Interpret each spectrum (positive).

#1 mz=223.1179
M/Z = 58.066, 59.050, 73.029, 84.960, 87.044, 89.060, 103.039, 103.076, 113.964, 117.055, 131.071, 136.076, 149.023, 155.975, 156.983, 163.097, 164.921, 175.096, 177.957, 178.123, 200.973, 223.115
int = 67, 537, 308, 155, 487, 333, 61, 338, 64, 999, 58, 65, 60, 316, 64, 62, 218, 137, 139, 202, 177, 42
Ion C9H19O6+, likely [M+H]+ of C9H18O6; structure open. Observed at 1.4 min.
Peak formulas, by exact mass: m/z 175.096 C8H15O4+ (loss of CH4O2) | m/z 163.097 C7H15O4+ (loss of C2H4O2) | m/z 131.071 C6H11O3+ (loss of C3H8O3) | m/z 117.055 C5H9O3+ (loss of C4H10O3) | m/z 103.076 C5H11O2+ (loss of C4H8O4) | m/z 103.039 C4H7O3+ (loss of C5H12O3) | m/z 89.060 C4H9O2+ (loss of C5H10O4) | m/z 87.044 C4H7O2+ (loss of C5H12O4) | m/z 73.029 C3H5O2+ (loss of C6H14O4) | m/z 59.050 C3H7O+ (loss of C6H12O5)

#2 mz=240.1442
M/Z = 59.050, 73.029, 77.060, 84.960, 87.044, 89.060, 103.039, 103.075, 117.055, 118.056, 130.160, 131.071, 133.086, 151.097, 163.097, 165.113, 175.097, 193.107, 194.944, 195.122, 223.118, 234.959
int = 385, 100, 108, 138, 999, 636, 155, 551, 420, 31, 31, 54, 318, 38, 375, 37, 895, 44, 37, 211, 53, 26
Ion C9H22NO6+, likely [M+NH4]+ of C9H18O6; structure open. Observed at 1.4 min.
Structure candidates for C9H18O6 [M+NH4]+, most likely first: 2-[2-[2-(2-hydroxyethoxy)ethoxy]ethoxy]ethyl formate, O=COCCOCCOCCOCCO: 32% | other: 68%
Peak formulas, by exact mass: m/z 223.118 C9H19O6+ (loss of NH3) | m/z 195.122 C8H19O5+ (loss of CH3NO) | m/z 193.107 C8H17O5+ (loss of CH5NO) | m/z 175.097 C8H15O4+ (loss of CH7NO2) | m/z 163.097 C7H15O4+ (loss of C2H7NO2) | m/z 133.086 C6H13O3+ (loss of C3H9NO3) | m/z 131.071 C6H11O3+ (loss of C3H11NO3) | m/z 117.055 C5H9O3+ (loss of C4H13NO3) | m/z 103.075 C5H11O2+ (loss of C4H11NO4) | m/z 103.039 C4H7O3+ (loss of C5H15NO3) | m/z 89.060 C4H9O2+ (loss of C5H13NO4) | m/z 87.044 C4H7O2+ (loss of C5H15NO4) | m/z 77.060 C3H9O2+ (loss of C6H13NO4) | m/z 73.029 C3H5O2+ (loss of C6H17NO4) | m/z 59.050 C3H7O+ (loss of C6H15NO5)

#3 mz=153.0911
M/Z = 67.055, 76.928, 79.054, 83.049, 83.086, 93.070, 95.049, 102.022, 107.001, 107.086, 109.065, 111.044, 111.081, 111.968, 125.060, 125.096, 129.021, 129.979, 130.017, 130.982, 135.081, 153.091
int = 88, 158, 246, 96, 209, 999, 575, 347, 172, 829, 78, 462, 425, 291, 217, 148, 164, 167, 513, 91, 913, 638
Ion formula C9H13O2+; adduct and structure open. Observed at 1.4 min.
Peak formulas, by exact mass: m/z 153.091 precursor | m/z 135.081 C9H11O+ (loss of H2O) | m/z 125.096 C8H13O+ (loss of CO) | m/z 125.060 C7H9O2+ (loss of C2H4) | m/z 111.081 C7H11O+ (loss of C2H2O) | m/z 111.044 C6H7O2+ (loss of C3H6) | m/z 109.065 C7H9O+ (loss of C2H4O) | m/z 107.086 C8H11+ (loss of CH2O2) | m/z 95.049 C6H7O+ (loss of C3H6O) | m/z 93.070 C7H9+ (loss of C2H4O2) | m/z 83.086 C6H11+ (loss of C3H2O2) | m/z 83.049 C5H7O+ (loss of C4H6O) | m/z 79.054 C6H7+ (loss of C3H6O2) | m/z 67.055 C5H7+ (loss of C4H6O2)

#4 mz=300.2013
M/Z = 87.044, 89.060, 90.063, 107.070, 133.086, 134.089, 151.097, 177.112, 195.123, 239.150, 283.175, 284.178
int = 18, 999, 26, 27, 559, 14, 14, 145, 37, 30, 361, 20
Best structure, with high confidence: Hexaethylene glycol, OCCOCCOCCOCCOCCOCCO (C12H26O7, [M+NH4]+). Likely class: Organooxygen compounds. Observed at 1.5 min.
Structure candidates for C12H26O7 [M+NH4]+, most likely first: Hexaethylene glycol, OCCOCCOCCOCCOCCOCCO: 95% | other: 5%
Peak formulas, by exact mass: m/z 283.175 C12H27O7+ (loss of NH3) | m/z 133.086 C6H13O3+ (loss of C6H17NO4) | m/z 89.060 C4H9O2+

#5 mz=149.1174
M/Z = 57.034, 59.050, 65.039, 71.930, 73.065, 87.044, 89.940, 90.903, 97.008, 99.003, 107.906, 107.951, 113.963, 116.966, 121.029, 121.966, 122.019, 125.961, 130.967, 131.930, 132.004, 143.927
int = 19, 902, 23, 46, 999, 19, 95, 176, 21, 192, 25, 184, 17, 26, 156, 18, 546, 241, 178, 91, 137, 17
Ion C7H17O3+, likely [M+H]+ of C7H16O3; structure open. Observed at 1.5 min.
Peak formulas, by exact mass: m/z 73.065 C4H9O+ (loss of C3H8O2) | m/z 59.050 C3H7O+ (loss of C4H10O2)

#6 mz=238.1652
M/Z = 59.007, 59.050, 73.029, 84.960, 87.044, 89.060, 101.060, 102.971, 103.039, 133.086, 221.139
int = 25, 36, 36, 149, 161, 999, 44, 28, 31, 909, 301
Ion formula C10H24NO5+; adduct and structure open. Observed at 1.5 min.
Peak formulas, by exact mass: m/z 221.139 C10H21O5+ (loss of NH3) | m/z 133.086 C6H13O3+ (loss of C4H11NO2) | m/z 101.060 C5H9O2+ (loss of C5H15NO3) | m/z 89.060 C4H9O2+ (loss of C6H15NO3) | m/z 87.044 C4H7O2+ (loss of C6H17NO3)

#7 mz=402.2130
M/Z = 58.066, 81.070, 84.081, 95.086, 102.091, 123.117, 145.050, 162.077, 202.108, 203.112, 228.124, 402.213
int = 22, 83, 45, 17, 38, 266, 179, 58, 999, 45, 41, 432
Ion C19H32NO8+, likely [M+H]+ of C19H31NO8; structure open. Observed at 1.6 min.
Structure candidates for C19H31NO8 [M+H]+, most likely first: CC1(C)CC(OC(=O)CCC(=O)O)CC(C)(C)N1CCOC(=O)CCC(=O)O (in silico): 22% | other: 78%
Peak formulas, by exact mass: m/z 402.213 precursor | m/z 228.124 C11H18NO4+ (loss of C8H14O4) | m/z 202.108 C9H16NO4+ | m/z 162.077 C6H12NO4+ | m/z 145.050 C6H9O4+ | m/z 123.117 C9H15+ | m/z 84.081 C5H10N+ | m/z 81.070 C6H9+

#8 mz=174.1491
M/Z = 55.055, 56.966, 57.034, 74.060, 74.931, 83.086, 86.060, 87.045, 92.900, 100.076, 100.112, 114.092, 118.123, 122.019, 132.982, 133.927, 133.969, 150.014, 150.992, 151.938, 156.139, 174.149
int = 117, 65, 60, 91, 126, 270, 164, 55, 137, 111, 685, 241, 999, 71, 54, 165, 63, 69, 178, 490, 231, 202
Ion C9H20NO2+, likely [M+H]+ of C9H19NO2; structure open. Observed at 1.6 min.
Peak formulas, by exact mass: m/z 174.149 precursor | m/z 156.139 C9H18NO+ (loss of H2O) | m/z 118.123 C6H16NO+ (loss of C3H4O) | m/z 114.092 C6H12NO+ (loss of C3H8O) | m/z 100.112 C6H14N+ (loss of C3H6O2) | m/z 100.076 C5H10NO+ (loss of C4H10O) | m/z 87.045 C4H7O2+ (loss of C5H13N) | m/z 86.060 C4H8NO+ (loss of C5H12O) | m/z 83.086 C6H11+ (loss of C3H9NO2) | m/z 74.060 C3H8NO+ (loss of C6H12O) | m/z 57.034 C3H5O+ (loss of C6H15NO) | m/z 55.055 C4H7+ (loss of C5H13NO2)

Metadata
Source given for the study: environmental samples
Acquired on: Q Exactive
Preparation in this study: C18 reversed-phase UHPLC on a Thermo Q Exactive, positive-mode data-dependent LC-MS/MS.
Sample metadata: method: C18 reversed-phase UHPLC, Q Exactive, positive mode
Data set: EMP 500 Metabolomics
